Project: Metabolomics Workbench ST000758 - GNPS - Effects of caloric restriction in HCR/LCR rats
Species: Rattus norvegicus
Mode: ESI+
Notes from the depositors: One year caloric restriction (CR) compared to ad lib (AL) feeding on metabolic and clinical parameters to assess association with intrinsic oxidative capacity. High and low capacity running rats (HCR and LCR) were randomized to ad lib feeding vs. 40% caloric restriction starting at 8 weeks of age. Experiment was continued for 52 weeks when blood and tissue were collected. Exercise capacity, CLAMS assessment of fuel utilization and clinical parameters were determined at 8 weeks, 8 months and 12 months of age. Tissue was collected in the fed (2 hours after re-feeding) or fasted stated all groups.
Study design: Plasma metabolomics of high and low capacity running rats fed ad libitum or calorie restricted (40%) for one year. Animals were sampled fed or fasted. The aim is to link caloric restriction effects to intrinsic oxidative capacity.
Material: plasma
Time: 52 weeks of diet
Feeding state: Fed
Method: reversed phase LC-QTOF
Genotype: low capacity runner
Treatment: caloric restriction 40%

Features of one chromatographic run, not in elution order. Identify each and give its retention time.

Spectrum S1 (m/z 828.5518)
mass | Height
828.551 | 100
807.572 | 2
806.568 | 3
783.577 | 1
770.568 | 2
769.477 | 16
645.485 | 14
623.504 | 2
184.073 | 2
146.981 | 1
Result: Ion C46H80NNaO8P+, likely [M+Na]+ of C46H80NO8P; structure open. Likely class: Glycerophospholipids. RT = 6.2 min.
Annotated peaks: 769.477 C43H71NaO8P+ | 828.551 C46H80NNaO8P+ precursor

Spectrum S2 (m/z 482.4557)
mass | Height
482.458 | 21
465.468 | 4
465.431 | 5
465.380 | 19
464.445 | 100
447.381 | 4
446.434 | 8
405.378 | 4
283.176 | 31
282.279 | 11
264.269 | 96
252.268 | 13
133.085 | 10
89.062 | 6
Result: Level 3: Cer 18:1;O2/12:0 | C30H59NO3 | [M+H]+. RT = 5.6 min.
Annotated peaks: 252.268 C17H34N+ | 264.269 C18H34N+ | 282.279 C18H36NO+ | 446.434 C30H56NO+ | 464.445 C30H58NO2+ | 465.431 C30H57O3+ | 482.458 C30H60NO3+ precursor

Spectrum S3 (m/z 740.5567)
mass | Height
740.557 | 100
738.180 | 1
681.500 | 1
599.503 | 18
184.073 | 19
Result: Ion formula C42H79NO7P+; adduct and structure open. RT = 6.1 min.
Annotated peaks: 184.073 C5H15NO4P+ | 599.503 C39H67O4+ | 740.557 C42H79NO7P+ precursor

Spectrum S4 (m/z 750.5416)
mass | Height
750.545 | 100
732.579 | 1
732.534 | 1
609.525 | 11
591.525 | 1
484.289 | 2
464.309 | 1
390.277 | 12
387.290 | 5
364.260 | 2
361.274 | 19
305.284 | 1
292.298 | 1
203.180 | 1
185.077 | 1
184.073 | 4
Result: Ion formula C43H77NO7P+; adduct and structure open. RT = 6.8 min.
Annotated peaks: 184.073 C5H15NO4P+ | 203.180 C15H23+ | 361.274 C23H37O3+ | 364.260 C22H36O4+• | 387.290 C25H39O3+ | 390.277 C20H41NO4P+ | 732.534 C43H75NO6P+ | 750.545 C43H77NO7P+ precursor

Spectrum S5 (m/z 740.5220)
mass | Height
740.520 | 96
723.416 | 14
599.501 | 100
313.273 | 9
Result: PE 36:4, C41H74NO8P, [M+H]+; phosphatidylethanolamine by its class-specific fragments. RT = 6.4 min.
Annotated peaks: 313.273 C19H37O3+ | 599.501 C39H67O4+ | 740.520 C41H75NO8P+ precursor

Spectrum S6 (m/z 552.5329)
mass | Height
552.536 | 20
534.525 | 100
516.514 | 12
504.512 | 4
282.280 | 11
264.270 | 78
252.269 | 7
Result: ceramide; Cer 18:1;O2/17:0; C35H69NO3; [M+H]+. RT = 7.1 min.
Annotated peaks: 252.269 C17H34N+ | 264.270 C18H34N+ | 282.280 C18H36NO+ | 516.514 C35H66NO+ | 534.525 C35H68NO2+ | 552.536 C35H70NO3+ precursor

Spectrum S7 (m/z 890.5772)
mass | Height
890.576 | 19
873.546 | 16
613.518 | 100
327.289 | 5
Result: Ion C46H85NO13P+, likely [M+NH4]+ of C46H81O13P; structure open. RT = 5.6 min.
Annotated peaks: 327.289 C20H39O3+ | 613.518 C40H69O4+ | 873.546 C46H82O13P+ | 890.576 C46H85NO13P+ precursor

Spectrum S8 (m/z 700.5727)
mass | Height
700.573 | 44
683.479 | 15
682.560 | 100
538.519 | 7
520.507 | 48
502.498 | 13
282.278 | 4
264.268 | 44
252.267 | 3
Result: Head-group and chain ions give hexosylceramide: HexCer 18:1;O2/16:0, C40H77NO8, [M+H]+. RT = 6.2 min.
Annotated peaks: 264.268 C18H34N+ | 282.278 C18H36NO+ | 502.498 C34H64NO+ | 520.507 C34H66NO2+ | 538.519 C34H68NO3+ | 682.560 C40H76NO7+ | 700.573 C40H78NO8+ precursor

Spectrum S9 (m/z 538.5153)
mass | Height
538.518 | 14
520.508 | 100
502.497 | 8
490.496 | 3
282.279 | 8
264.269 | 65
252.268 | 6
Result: Cer 18:1;O2/16:0, C34H67NO3, [M+H]+ (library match). RT = 6.9 min.
Annotated peaks: 252.268 C17H34N+ | 264.269 C18H34N+ | 282.279 C18H36NO+ | 490.496 C33H64NO+ | 502.497 C34H64NO+ | 520.508 C34H66NO2+ | 538.518 C34H68NO3+ precursor

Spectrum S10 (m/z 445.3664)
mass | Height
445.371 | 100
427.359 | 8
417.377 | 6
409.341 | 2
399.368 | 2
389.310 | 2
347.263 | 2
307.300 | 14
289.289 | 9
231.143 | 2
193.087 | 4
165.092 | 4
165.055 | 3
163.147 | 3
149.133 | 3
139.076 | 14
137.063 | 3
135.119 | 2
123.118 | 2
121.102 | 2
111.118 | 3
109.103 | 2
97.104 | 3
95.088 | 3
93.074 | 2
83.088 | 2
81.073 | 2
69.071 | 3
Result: Ion formula C29H49O3+; adduct and structure open. RT = 6.8 min.
Annotated peaks: 111.118 C8H15+ | 121.102 C9H13+ | 123.118 C9H15+ | 139.076 C8H11O2+ | 149.133 C11H17+ | 165.055 C9H9O3+ | 165.092 C10H13O2+ | 193.087 C11H13O3+ | 289.289 C21H37+ | 307.300 C21H39O+ | 417.377 C28H49O2+ | 427.359 C29H47O2+ | 445.371 C29H49O3+ precursor

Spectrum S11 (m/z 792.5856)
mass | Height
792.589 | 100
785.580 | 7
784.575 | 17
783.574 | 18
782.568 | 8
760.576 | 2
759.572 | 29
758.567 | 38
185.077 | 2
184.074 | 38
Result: ether phosphatidylcholine; PC O-38:6; C46H82NO7P; [M+H]+. RT = 6.3 min.
Annotated peaks: 184.074 C5H15NO4P+ | 758.567 C46H79O6P+• | 792.589 C46H83NO7P+ precursor

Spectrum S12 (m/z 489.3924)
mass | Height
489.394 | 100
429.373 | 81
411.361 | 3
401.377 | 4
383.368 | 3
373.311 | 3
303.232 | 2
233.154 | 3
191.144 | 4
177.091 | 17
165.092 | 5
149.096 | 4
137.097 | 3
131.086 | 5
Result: Ion formula C31H53O4+; adduct and structure open. RT = 5.8 min.
Annotated peaks: 131.086 C10H11+ | 137.097 C9H13O+ | 149.096 C10H13O+ | 165.092 C10H13O2+ | 177.091 C11H13O2+ | 191.144 C13H19O+ | 233.154 C15H21O2+ | 373.311 C25H41O2+ | 401.377 C28H49O+ | 429.373 C29H49O2+ | 489.394 C31H53O4+ precursor

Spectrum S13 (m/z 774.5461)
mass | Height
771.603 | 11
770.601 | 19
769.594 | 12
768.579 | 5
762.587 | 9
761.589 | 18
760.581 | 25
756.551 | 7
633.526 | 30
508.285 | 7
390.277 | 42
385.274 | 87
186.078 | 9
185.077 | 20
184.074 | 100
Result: Ion formula C45H77NO7P+; adduct and structure open. RT = 6.7 min.
Annotated peaks: 184.074 C5H15NO4P+ | 390.277 C20H41NO4P+ | 508.285 C27H43NO6P+ | 633.526 C43H69O3+

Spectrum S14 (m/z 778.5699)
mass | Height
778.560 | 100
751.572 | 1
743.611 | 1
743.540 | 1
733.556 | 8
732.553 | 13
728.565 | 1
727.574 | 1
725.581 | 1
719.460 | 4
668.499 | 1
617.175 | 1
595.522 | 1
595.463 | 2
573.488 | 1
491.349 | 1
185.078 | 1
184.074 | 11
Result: Level 4: C45H81NO7P+. RT = 6.1 min.
Annotated peaks: 184.074 C5H15NO4P+ | 491.349 C26H52O6P+ | 573.488 C37H65O4+ | 668.499 C38H71NO6P+ | 728.565 C41H79NO7P+ | 733.556 C44H78O6P+ | 743.540 C45H76O6P+

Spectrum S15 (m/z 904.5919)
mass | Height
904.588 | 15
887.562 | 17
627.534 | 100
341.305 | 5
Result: Ion C47H87NO13P+, likely [M+NH4]+ of C47H83O13P; structure open. Likely class: Glycerophospholipids. RT = 5.9 min.
Annotated peaks: 341.305 C21H41O3+ | 627.534 C41H71O4+ | 887.562 C47H84O13P+ | 904.588 C47H87NO13P+ precursor
